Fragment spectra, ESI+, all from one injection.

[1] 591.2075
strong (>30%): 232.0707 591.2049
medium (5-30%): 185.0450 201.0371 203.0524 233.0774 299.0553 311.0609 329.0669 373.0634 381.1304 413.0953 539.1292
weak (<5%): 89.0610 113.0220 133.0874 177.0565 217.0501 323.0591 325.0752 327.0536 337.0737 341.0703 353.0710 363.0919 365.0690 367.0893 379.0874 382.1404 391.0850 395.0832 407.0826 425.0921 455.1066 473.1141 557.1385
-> Likely formula C27H36O13 ([M+Na]+, ion C27H36NaO13+). It comes off at 2.6 min.
Chance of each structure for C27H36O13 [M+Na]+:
37% Guaiacylglycerol beta-sinapyl ether 7-O-glucoside, COc1cc(C(OC2OC(CO)C(O)C(O)C2O)C(CO)Oc2c(OC)cc(C=CCO)cc2OC)ccc1O
8% Citrusin B, COc1cc(C(O)C(CO)Oc2c(OC)cc(C=CCO)cc2OC)ccc1OC1OC(CO)C(O)C(O)C1O
5% COc1cc(C(O)C(COC2OC(CO)C(O)C(O)C2O)Oc2c(OC)cc(CC=CO)cc2OC)ccc1O
3% COc1cc(C=CCO)ccc1OC(CO)C(OC1OC(CO)C(O)C(O)C1O)c1cc(OC)c(O)c(OC)c1
47% not listed
Peak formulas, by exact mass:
113.0220 = C3H6NaO3+
185.0450 = C8H9O5+
201.0371 = C6H10NaO6+
203.0524 = C6H12NaO6+
217.0501 = C12H9O4+
232.0707 = C11H13NaO4+•
299.0553 = C16H11O6+
323.0591 = C9H16NaO11+
325.0752 = C9H18NaO11+
327.0536 = C8H16NaO12+
329.0669 = C17H13O7+
337.0737 = C10H18NaO11+
341.0703 = C9H18NaO12+
365.0690 = C11H18NaO12+
367.0893 = C13H19O12+
381.1304 = C20H22NaO6+
382.1404 = C20H23NaO6+•
391.0850 = C13H20NaO12+
395.0832 = C14H19O13+ (C13H17Na lost)
591.2049 = C27H36NaO13+ precursor

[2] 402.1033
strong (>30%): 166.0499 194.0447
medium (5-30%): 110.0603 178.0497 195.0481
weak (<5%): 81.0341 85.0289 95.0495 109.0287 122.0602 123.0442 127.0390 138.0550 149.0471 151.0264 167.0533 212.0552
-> Likely formula C16H19NO11 ([M+H]+, ion C16H20NO11+). It comes off at 2.5 min.
Peak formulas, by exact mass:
110.0603 = C6H8NO+
166.0499 = C8H8NO3+
178.0497 = C9H8NO3+
194.0447 = C9H8NO4+
212.0552 = C9H10NO5+ (C7H10O6 lost)

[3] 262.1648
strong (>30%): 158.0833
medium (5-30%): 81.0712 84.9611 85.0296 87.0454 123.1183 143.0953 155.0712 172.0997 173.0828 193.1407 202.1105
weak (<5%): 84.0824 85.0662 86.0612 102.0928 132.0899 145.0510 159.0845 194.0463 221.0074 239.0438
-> No confident match or formula. It comes off at 2.4 min.

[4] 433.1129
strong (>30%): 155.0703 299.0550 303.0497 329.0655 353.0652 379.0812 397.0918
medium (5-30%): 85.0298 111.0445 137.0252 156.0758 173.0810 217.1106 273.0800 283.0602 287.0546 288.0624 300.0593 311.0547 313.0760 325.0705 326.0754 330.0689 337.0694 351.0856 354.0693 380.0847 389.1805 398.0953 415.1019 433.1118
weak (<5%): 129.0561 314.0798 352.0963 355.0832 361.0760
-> The ion is C21H21O10+. It comes off at 2.7 min.
Peak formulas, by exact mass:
111.0445 = C6H7O2+
155.0703 = C8H11O3+
173.0810 = C8H13O4+
283.0602 = C16H11O5+ (C5H10O5 lost)
287.0546 = C15H11O6+ (C6H10O4 lost)
299.0550 = C16H11O6+ (C5H10O4 lost)
303.0497 = C15H11O7+ (C6H10O3 lost)
311.0547 = C17H11O6+ (C4H10O4 lost)
325.0705 = C18H13O6+ (C3H8O4 lost)
329.0655 = C17H13O7+ (C4H8O3 lost)
351.0856 = C20H15O6+ (CH6O4 lost)
353.0652 = C19H13O7+ (C2H8O3 lost)
355.0832 = C19H15O7+ (C2H6O3 lost)
379.0812 = C21H15O7+ (3 H2O lost)
397.0918 = C21H17O8+ (2 H2O lost)
415.1019 = C21H19O9+ (H2O lost)
433.1118 = C21H21O10+ precursor

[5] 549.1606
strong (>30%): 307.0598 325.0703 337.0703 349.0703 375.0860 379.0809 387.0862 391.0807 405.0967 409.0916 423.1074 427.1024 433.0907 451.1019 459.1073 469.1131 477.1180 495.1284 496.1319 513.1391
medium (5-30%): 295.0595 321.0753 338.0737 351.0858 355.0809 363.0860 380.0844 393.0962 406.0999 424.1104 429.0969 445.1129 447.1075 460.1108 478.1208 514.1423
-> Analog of Isoviolanthin (CC1OC(c2c(O)c(C3OC(CO)C(O)C(O)C3O)c3oc(-c4ccc(O)cc4)cc(=O)c3c2O)C(O)C(O)C1O); mass difference -30.0106, -CH2O. So [M+H]+ of C26H28O13. The formula is firmer than the structure. It comes off at 2.6 min.
Peak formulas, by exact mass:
295.0595 = C17H11O5+
307.0598 = C18H11O5+
321.0753 = C19H13O5+
325.0703 = C18H13O6+
337.0703 = C19H13O6+
351.0858 = C20H15O6+ (C6H14O7 lost)
355.0809 = C19H15O7+ (C7H14O6 lost)
387.0862 = C23H15O6+ (C3H14O7 lost)
405.0967 = C23H17O7+ (C3H12O6 lost)
423.1074 = C23H19O8+ (C3H10O5 lost)
427.1024 = C22H19O9+ (C4H10O4 lost)
429.0969 = C25H17O7+ (CH12O6 lost)
433.0907 = C24H17O8+ (C2H12O5 lost)
445.1129 = C22H21O10+ (C4H8O3 lost)
447.1075 = C25H19O8+ (CH10O5 lost)
451.1019 = C24H19O9+ (C2H10O4 lost)
459.1073 = C26H19O8+ (H10O5 lost)
469.1131 = C24H21O10+ (C2H8O3 lost)
477.1180 = C26H21O9+ (H8O4 lost)
495.1284 = C26H23O10+ (3 H2O lost)
513.1391 = C26H25O11+ (2 H2O lost)

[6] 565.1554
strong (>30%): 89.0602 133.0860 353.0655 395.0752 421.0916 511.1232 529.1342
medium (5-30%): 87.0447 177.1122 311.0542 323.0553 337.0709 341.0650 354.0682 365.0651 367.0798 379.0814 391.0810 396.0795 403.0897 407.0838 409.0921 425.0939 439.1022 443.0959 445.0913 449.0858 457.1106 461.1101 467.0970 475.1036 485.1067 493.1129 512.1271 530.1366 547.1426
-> Likely formula C26H28O14 ([M+H]+, ion C26H29O14+). It comes off at 2.5 min.
Chance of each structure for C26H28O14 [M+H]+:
18% CC1OC(c2c(O)c(C3OCC(O)C(O)C3O)c3oc(-c4ccc(O)c(O)c4)cc(=O)c3c2O)C(O)C(O)C1O
4% CC1OC(c2c(O)c(C3OCC(O)C(O)C3O)c(O)c3c(=O)cc(-c4ccc(O)c(O)c4)oc23)C(O)C(O)C1O
78% not listed
Peak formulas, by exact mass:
87.0447 = C4H7O2+
89.0602 = C4H9O2+
133.0860 = C6H13O3+
177.1122 = C8H17O4+
311.0542 = C17H11O6+
323.0553 = C18H11O6+
337.0709 = C19H13O6+
341.0650 = C18H13O7+
353.0655 = C19H13O7+
403.0897 = C16H19O12+ (C10H10O2 lost)
407.0838 = C15H19O13+ (C11H10O lost)
421.0916 = C23H17O8+ (C3H12O6 lost)
425.0939 = C15H21O14+ (C11H8 lost)
439.1022 = C23H19O9+ (C3H10O5 lost)
445.0913 = C25H17O8+ (CH12O6 lost)
449.0858 = C24H17O9+ (C2H12O5 lost)
461.1101 = C22H21O11+ (C4H8O3 lost)
467.0970 = C24H19O10+ (C2H10O4 lost)
475.1036 = C26H19O9+ (H10O5 lost)
485.1067 = C24H21O11+ (C2H8O3 lost)
493.1129 = C26H21O10+ (H8O4 lost)
511.1232 = C26H23O11+ (3 H2O lost)
529.1342 = C26H25O12+ (2 H2O lost)

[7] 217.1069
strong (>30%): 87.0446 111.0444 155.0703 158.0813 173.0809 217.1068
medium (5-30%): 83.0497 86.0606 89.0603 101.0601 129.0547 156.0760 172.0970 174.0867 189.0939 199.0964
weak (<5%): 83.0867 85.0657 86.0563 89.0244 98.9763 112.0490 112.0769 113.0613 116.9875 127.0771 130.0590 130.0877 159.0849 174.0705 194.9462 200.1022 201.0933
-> The ion is C10H17O5+. May be an in-source fragment. It comes off at 2.6 min.
Peak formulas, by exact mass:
83.0497 = C5H7O+ (C5H10O4 lost)
87.0446 = C4H7O2+ (C6H10O3 lost)
89.0603 = C4H9O2+ (C6H8O3 lost)
101.0601 = C5H9O2+ (C5H8O3 lost)
111.0444 = C6H7O2+ (C4H10O3 lost)
129.0547 = C6H9O3+ (C4H8O2 lost)
155.0703 = C8H11O3+ (C2H6O2 lost)
173.0809 = C8H13O4+ (C2H4O lost)
199.0964 = C10H15O4+ (H2O lost)
217.1068 = C10H17O5+ precursor

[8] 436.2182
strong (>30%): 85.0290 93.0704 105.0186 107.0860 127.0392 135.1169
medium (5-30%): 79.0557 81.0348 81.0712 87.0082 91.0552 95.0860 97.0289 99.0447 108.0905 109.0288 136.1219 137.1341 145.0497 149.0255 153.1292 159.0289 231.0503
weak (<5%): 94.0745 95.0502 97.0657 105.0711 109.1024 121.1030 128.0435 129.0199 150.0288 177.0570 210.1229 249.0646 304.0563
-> Likely formula C19H30O10 ([M+NH4]+, ion C19H34NO10+). It comes off at 2.6 min.
Chance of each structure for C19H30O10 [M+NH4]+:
11% CC(C)C1=CC(OC2OC(COC(=O)CC(=O)O)C(O)C(O)C2O)C(C)(O)CC1
4% CC(C)C1=C(OC2OC(COC(=O)CC(=O)O)C(O)C(O)C2O)CC(C)(O)CC1
85% not listed
Peak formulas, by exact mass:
85.0290 = C4H5O2+
87.0082 = C3H3O3+
91.0552 = C7H7+
93.0704 = C7H9+
95.0502 = C6H7O+
95.0860 = C7H11+
97.0289 = C5H5O2+
97.0657 = C6H9O+
99.0447 = C5H7O2+
105.0186 = C3H5O4+
107.0860 = C8H11+
109.0288 = C6H5O2+
127.0392 = C6H7O3+
135.1169 = C10H15+
145.0497 = C6H9O4+
159.0289 = C6H7O5+
231.0503 = C9H11O7+

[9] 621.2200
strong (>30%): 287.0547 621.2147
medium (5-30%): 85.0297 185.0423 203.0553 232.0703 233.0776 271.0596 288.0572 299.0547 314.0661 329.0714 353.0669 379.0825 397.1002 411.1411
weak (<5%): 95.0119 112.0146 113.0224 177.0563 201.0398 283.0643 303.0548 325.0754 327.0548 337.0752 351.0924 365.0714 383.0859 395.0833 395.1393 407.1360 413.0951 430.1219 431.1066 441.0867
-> Likely formula C28H38O14 ([M+Na]+, ion C28H38NaO14+). It comes off at 2.5 min.
Peak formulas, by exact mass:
185.0423 = C6H10NaO5+
201.0398 = C8H9O6+
203.0553 = C8H11O6+
232.0703 = C11H13NaO4+•
327.0548 = C8H16NaO12+
395.0833 = C14H19O13+
395.1393 = C12H27O14+
397.1002 = C14H21O13+
411.1411 = C21H24NaO7+
413.0951 = C14H21O14+
621.2147 = C28H38NaO14+ precursor

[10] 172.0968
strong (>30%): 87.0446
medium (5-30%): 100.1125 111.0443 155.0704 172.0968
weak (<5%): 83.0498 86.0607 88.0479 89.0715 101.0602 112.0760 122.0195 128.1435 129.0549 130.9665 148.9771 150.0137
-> The ion is C8H14NO3+. It comes off at 2.6 min.
Peak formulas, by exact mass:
87.0446 = C4H7O2+ (C4H7NO lost)
100.1125 = C6H14N+ (C2O3 lost)
101.0602 = C5H9O2+ (C3H5NO lost)
111.0443 = C6H7O2+ (C2H7NO lost)
129.0549 = C6H9O3+ (C2H5N lost)
155.0704 = C8H11O3+ (NH3 lost)
172.0968 = C8H14NO3+ precursor

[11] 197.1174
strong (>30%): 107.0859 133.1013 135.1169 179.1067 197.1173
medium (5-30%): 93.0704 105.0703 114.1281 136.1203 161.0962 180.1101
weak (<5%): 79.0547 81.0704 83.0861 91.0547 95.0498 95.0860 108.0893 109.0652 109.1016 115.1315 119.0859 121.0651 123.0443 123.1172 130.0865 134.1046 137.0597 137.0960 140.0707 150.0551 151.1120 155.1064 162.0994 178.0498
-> Neutral formula C11H16O3 ([M+H]+); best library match Loliolide, SMILES CC1(C)CC(O)CC2(C)OC(=O)C=C12. It comes off at 2.6 min.
Peak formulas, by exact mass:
79.0547 = C6H7+ (C5H10O3 lost)
81.0704 = C6H9+ (C5H8O3 lost)
91.0547 = C7H7+ (C4H10O3 lost)
93.0704 = C7H9+ (C4H8O3 lost)
95.0498 = C6H7O+ (C5H10O2 lost)
95.0860 = C7H11+ (C4H6O3 lost)
105.0703 = C8H9+ (C3H8O3 lost)
107.0859 = C8H11+ (C3H6O3 lost)
109.0652 = C7H9O+ (C4H8O2 lost)
109.1016 = C8H13+ (C3H4O3 lost)
119.0859 = C9H11+ (C2H6O3 lost)
121.0651 = C8H9O+ (C3H8O2 lost)
123.0443 = C7H7O2+ (C4H10O lost)
123.1172 = C9H15+ (C2H2O3 lost)
133.1013 = C10H13+ (CH2O2 + H2O lost)
135.1169 = C10H15+ (CH2O3 lost)
137.0597 = C8H9O2+ (C3H8O lost)
137.0960 = C9H13O+ (C2H4O2 lost)
151.1120 = C10H15O+ (CH2O2 lost)
161.0962 = C11H13O+ (2 H2O lost)
179.1067 = C11H15O2+ (H2O lost)
197.1173 = C11H17O3+ precursor

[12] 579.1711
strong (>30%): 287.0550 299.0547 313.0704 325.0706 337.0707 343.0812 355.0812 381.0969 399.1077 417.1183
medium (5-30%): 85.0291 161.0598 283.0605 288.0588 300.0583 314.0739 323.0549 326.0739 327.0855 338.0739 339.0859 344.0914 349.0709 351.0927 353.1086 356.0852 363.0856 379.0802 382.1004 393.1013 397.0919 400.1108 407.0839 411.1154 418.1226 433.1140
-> Likely formula C27H30O14 ([M+H]+, ion C27H31O14+). Likely class: Flavonoids. It comes off at 2.6 min.
Peak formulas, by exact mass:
85.0291 = C4H5O2+
161.0598 = C10H9O2+
283.0605 = C16H11O5+
287.0550 = C15H11O6+
299.0547 = C16H11O6+
313.0704 = C17H13O6+
323.0549 = C18H11O6+
325.0706 = C18H13O6+
327.0855 = C18H15O6+
337.0707 = C19H13O6+
339.0859 = C19H15O6+
343.0812 = C18H15O7+
351.0927 = C13H19O11+
353.1086 = C13H21O11+
355.0812 = C19H15O7+
381.0969 = C21H17O7+ (C6H14O7 lost)
397.0919 = C21H17O8+ (C6H14O6 lost)
399.1077 = C21H19O8+ (C6H12O6 lost)
407.0839 = C15H19O13+ (C12H12O lost)
411.1154 = C15H23O13+ (C12H8O lost)
417.1183 = C21H21O9+ (C6H10O5 lost)
433.1140 = C21H21O10+ (C6H10O4 lost)

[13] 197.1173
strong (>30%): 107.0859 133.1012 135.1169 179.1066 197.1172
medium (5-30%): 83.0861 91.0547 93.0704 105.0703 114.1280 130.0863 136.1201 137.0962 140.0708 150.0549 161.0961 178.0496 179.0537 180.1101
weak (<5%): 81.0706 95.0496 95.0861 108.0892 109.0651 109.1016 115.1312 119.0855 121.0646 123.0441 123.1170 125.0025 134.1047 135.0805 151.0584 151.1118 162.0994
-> C11H16O3, seen as [M+H]+. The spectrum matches Loliolide, CC1(C)CC(O)CC2(C)OC(=O)C=C12 (MSI level 2). It comes off at 2.5 min.
Peak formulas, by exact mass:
81.0706 = C6H9+ (C5H8O3 lost)
91.0547 = C7H7+ (C4H10O3 lost)
93.0704 = C7H9+ (C4H8O3 lost)
95.0496 = C6H7O+ (C5H10O2 lost)
95.0861 = C7H11+ (C4H6O3 lost)
105.0703 = C8H9+ (C3H8O3 lost)
107.0859 = C8H11+ (C3H6O3 lost)
109.0651 = C7H9O+ (C4H8O2 lost)
109.1016 = C8H13+ (C3H4O3 lost)
119.0855 = C9H11+ (C2H6O3 lost)
121.0646 = C8H9O+ (C3H8O2 lost)
123.0441 = C7H7O2+ (C4H10O lost)
123.1170 = C9H15+ (C2H2O3 lost)
133.1012 = C10H13+ (CH2O2 + H2O lost)
135.0805 = C9H11O+ (C2H6O2 lost)
135.1169 = C10H15+ (CH2O3 lost)
137.0962 = C9H13O+ (C2H4O2 lost)
151.1118 = C10H15O+ (CH2O2 lost)
161.0961 = C11H13O+ (2 H2O lost)
179.1066 = C11H15O2+ (H2O lost)
197.1172 = C11H17O3+ precursor

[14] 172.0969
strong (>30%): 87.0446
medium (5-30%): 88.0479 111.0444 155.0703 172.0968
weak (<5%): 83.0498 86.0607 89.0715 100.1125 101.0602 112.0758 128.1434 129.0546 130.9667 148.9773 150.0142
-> The ion is C8H14NO3+. It comes off at 2.5 min.
Peak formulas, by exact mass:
87.0446 = C4H7O2+ (C4H7NO lost)
100.1125 = C6H14N+ (C2O3 lost)
111.0444 = C6H7O2+ (C2H7NO lost)
155.0703 = C8H11O3+ (NH3 lost)
172.0968 = C8H14NO3+ precursor

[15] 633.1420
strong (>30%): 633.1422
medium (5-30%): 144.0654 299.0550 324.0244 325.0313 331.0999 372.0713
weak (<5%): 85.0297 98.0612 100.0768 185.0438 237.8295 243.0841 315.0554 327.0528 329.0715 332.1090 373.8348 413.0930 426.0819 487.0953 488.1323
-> [M+Na]+ of C27H30O16: RUTIN, CC1OC(OCC2OC(Oc3c(-c4ccc(O)c(O)c4)oc4cc(O)cc(O)c4c3=O)C(O)C(O)C2O)C(O)C(O)C1O, or an isomer much like it. It comes off at 2.4 min.
Chance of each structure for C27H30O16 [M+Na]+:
38% RUTIN, CC1OC(OCC2OC(Oc3c(-c4ccc(O)c(O)c4)oc4cc(O)cc(O)c4c3=O)C(O)C(O)C2O)C(O)C(O)C1O
4% CC1OC(OCC2OC(Oc3c(-c4ccc(O)cc4)oc4cc(O)c(O)c(O)c4c3=O)C(O)C(O)C2O)C(O)C(O)C1O
58% not listed
Peak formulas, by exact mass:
324.0244 = C15H9NaO7+•
325.0313 = C15H10NaO7+
327.0528 = C8H16NaO12+
331.0999 = C12H20NaO9+
372.0713 = C15H16O11+•
426.0819 = C18H18O12+•
633.1422 = C27H30NaO16+ precursor

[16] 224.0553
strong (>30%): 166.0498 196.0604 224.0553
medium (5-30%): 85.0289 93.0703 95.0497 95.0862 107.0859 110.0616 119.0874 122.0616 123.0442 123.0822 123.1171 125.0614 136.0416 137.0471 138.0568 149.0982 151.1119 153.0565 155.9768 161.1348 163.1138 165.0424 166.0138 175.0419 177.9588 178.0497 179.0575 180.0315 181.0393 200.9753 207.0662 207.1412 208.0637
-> The ion is C10H10NO5+. It comes off at 2.4 min.
Peak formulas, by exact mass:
85.0289 = C4H5O2+ (C6H5NO3 lost)
93.0703 = C7H9+ (C3HNO5 lost)
95.0497 = C6H7O+ (C4H3NO4 lost)
123.0442 = C7H7O2+ (C3H3NO3 lost)
137.0471 = C7H7NO2+•
165.0424 = C8H7NO3+•
166.0138 = C7H4NO4+ (C3H6O lost)
166.0498 = C8H8NO3+ (C2H2O2 lost)
178.0497 = C9H8NO3+ (CH2O2 lost)
179.0575 = C9H9NO3+•
196.0604 = C9H10NO4+ (CO lost)
224.0553 = C10H10NO5+ precursor

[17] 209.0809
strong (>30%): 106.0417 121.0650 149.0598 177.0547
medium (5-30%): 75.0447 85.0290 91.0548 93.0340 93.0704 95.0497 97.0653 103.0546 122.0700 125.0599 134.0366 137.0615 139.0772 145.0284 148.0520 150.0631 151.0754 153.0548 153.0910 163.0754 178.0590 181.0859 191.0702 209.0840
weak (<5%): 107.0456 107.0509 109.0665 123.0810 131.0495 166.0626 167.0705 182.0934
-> The ion is C11H13O4+. It comes off at 2.5 min.
Peak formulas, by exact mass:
75.0447 = C3H7O2+ (C8H6O2 lost)
85.0290 = C4H5O2+ (C7H8O2 lost)
91.0548 = C7H7+ (C4H6O4 lost)
93.0340 = C6H5O+ (C5H8O3 lost)
93.0704 = C7H9+ (C4H4O4 lost)
95.0497 = C6H7O+ (C5H6O3 lost)
97.0653 = C6H9O+ (C5H4O3 lost)
103.0546 = C8H7+ (C3H6O4 lost)
106.0417 = C7H6O+•
121.0650 = C8H9O+ (C3H4O3 lost)
125.0599 = C7H9O2+ (C4H4O2 lost)
131.0495 = C9H7O+ (C2H6O3 lost)
145.0284 = C9H5O2+ (C2H8O2 lost)
149.0598 = C9H9O2+ (C2H4O2 lost)
151.0754 = C9H11O2+ (C2H2O2 lost)
153.0548 = C8H9O3+ (C3H4O lost)
153.0910 = C9H13O2+ (C2O2 lost)
163.0754 = C10H11O2+ (CH2O2 lost)
167.0705 = C9H11O3+ (C2H2O lost)
177.0547 = C10H9O3+ (CH4O lost)
181.0859 = C10H13O3+ (CO lost)
191.0702 = C11H11O3+ (H2O lost)

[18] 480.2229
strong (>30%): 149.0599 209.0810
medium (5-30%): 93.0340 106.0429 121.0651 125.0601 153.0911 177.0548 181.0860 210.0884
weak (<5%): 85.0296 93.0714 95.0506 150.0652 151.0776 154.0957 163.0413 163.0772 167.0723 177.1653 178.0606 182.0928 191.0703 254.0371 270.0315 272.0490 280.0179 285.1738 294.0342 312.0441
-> Likely formula C24H30O9 ([M+NH4]+, ion C24H34NO9+). It comes off at 2.5 min.
Peak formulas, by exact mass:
93.0340 = C6H5O+
121.0651 = C8H9O+
125.0601 = C7H9O2+
149.0599 = C9H9O2+
153.0911 = C9H13O2+
177.0548 = C10H9O3+
181.0860 = C10H13O3+
209.0810 = C11H13O4+
210.0884 = C11H14O4+•

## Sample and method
Source: Zea mays
Mass spectrometer: Q-Exactive
Method: Q-Exactive LC-MS/MS
Health: infected
Project: 3D-Maize I
Tags: Maize, Metabolomics, LC-MS/MS
